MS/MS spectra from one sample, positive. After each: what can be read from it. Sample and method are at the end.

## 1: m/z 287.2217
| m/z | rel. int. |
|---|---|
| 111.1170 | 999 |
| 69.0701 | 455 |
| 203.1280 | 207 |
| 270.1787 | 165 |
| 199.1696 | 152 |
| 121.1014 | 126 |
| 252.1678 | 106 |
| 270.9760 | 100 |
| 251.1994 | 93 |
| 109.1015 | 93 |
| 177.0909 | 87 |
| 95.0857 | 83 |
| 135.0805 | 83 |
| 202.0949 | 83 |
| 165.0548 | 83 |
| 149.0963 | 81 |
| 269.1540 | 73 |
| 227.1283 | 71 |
Ion C16H31O4+, likely [M+H]+ of C16H30O4; structure open. tR 15.6 min.
Possible structures for C16H30O4 [M+H]+ (probability): 2,2,4-Trimethyl-1,3-pentadienol diisobutyrate, CC(C)C(=O)OCC(C)(C)C(OC(=O)C(C)C)C(C)C 34%; 2,4,4-trimethylpentane-1,3-diyl bis(2-methylpropanoate), CC(C)C(=O)OCC(C)C(OC(=O)C(C)C)C(C)(C)C 3%; not listed 63%

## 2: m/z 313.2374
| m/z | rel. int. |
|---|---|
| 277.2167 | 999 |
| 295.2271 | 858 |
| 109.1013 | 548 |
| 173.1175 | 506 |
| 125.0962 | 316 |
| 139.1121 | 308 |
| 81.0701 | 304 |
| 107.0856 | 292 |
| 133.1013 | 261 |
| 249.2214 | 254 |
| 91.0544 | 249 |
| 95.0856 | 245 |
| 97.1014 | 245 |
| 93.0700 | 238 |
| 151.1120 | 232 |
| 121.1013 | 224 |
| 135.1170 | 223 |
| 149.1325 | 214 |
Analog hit: FA 18:2;O3 | [M+H-H2O]+ | delta +2.0157 | +H2. Ion formula C18H33O4+. Treat the relationship as a lead only. tR 15.8 min.

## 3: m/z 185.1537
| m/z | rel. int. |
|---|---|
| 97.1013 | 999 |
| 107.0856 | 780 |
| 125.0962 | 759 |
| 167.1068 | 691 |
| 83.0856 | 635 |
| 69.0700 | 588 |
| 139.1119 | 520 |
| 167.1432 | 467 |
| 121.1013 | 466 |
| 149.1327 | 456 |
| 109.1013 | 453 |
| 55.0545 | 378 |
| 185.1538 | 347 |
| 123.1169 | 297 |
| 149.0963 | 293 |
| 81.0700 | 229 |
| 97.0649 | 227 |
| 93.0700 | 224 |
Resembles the [M+H]+ spectrum of 5-Dodecanolide (CCCCCCCC1CCCC(=O)O1, m/z 199.1693); the precursor differs by -CH2. Likely C11H20O2, observed as [M+H]+. Reads as one CH2 fewer (demethylated form or lower homolog). The scaffold is a hypothesis. tR 15.6 min.

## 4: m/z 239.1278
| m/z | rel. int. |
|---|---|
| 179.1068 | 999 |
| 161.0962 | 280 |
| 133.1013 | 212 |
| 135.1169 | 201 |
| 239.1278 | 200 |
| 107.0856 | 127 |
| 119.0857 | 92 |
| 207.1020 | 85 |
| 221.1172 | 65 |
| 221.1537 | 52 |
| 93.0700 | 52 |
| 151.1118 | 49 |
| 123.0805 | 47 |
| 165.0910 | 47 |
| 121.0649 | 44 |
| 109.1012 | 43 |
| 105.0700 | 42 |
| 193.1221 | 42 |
Level 3: related to the [M+H]+ ion of Loliolide, CC1(C)CC(O)CC2(C)OC(=O)C=C12, with +C2H2O (+42.0106 Da). So [M+H]+ of C13H18O4. Likely change: an acetyl group added. Treat the relationship as a lead only. tR 15.7 min.

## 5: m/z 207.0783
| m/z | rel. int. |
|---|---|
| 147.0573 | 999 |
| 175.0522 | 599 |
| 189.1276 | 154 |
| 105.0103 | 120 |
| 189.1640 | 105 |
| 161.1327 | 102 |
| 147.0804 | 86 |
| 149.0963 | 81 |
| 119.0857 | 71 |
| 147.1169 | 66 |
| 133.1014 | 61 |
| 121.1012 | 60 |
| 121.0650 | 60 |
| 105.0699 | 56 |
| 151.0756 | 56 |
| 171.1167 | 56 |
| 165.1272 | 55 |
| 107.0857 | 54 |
Ion C10H16KO2+, likely [M+K]+ of C10H16O2; structure open. Another ion of the same compound would help confirm this. tR 15.9 min.

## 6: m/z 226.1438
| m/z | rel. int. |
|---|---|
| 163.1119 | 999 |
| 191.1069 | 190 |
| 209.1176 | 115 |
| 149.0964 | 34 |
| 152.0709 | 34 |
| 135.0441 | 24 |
The ion is C12H20NO3+. tR 15.8 min.

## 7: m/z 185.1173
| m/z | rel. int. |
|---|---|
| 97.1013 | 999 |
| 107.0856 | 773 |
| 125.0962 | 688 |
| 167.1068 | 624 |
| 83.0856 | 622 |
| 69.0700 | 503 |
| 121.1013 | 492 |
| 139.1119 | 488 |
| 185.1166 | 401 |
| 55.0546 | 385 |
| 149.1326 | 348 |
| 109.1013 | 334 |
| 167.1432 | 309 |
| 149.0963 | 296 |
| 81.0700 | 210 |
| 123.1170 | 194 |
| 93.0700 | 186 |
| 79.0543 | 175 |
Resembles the [M+H-H2O]+ spectrum of FA 13:1;O2 (m/z 227.1642); the precursor differs by -C3H6. Ion formula C10H17O3+. The link is tentative. tR 15.6 min.

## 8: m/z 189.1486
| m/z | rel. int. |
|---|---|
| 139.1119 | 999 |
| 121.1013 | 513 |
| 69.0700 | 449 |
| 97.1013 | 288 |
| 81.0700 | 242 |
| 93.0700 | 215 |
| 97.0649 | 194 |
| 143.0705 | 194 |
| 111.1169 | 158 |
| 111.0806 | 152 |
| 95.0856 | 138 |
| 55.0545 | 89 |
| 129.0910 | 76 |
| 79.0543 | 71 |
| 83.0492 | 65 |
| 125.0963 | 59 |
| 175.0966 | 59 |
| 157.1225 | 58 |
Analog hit: 10-Methoxy-10-oxodecanoic acid | COC(=O)CCCCCCCCC(=O)O | [M+H]+ | delta -27.9949 | -CO. Formula C10H20O3, [M+H]+. The formula is firmer than the structure. tR 15.7 min.

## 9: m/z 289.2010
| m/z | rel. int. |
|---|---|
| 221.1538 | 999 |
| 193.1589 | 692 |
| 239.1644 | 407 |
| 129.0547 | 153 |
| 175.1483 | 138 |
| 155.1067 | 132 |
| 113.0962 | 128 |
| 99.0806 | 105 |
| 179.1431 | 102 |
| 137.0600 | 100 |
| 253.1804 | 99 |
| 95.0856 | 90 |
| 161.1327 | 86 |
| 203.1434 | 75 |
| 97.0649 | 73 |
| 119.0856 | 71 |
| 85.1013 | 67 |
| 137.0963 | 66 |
Ion C15H29O5+, likely [M+H]+ of C15H28O5; structure open. tR 15.6 min.

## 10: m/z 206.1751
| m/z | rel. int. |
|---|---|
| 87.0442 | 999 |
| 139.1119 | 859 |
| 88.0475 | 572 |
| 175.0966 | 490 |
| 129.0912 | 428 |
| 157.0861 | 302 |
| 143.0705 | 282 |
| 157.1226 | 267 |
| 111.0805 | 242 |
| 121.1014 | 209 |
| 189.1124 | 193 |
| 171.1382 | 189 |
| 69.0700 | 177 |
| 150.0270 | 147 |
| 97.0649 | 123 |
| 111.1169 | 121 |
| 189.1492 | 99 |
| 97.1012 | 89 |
Ion C10H24NO3+, likely [M+NH4]+ of C10H20O3; structure open. tR 15.8 min.

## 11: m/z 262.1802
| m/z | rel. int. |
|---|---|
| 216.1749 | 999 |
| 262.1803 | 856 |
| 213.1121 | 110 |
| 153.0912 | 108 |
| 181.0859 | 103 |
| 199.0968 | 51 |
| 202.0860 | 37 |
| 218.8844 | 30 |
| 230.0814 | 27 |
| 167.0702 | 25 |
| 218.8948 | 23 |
Ion C16H24NO2+, likely [M+H]+ of C16H23NO2; structure open. tR 15.8 min.

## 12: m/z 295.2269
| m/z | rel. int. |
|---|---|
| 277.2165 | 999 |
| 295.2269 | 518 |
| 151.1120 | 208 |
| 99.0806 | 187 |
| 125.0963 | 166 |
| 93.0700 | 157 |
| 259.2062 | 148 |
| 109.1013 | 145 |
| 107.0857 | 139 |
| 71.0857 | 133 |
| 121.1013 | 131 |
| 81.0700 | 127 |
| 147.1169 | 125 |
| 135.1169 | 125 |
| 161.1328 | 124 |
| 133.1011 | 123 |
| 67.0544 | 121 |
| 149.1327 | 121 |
The ion is C18H31O3+. tR 15.8 min.

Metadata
Listed for the study as a whole: Synechococcus, environmental samples
Instrument: Q Exactive HF
Study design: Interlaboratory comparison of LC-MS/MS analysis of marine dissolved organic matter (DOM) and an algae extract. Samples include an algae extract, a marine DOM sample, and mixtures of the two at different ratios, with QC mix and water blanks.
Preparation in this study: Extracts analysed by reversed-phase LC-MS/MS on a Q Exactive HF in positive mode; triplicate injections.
Material: algae extract
Method: positive mode LC-MS/MS, Q Exactive HF
Title: DOM Interlab-LCMS 2021 - Lab24
Keywords: InterLab Study, DOM
Accession: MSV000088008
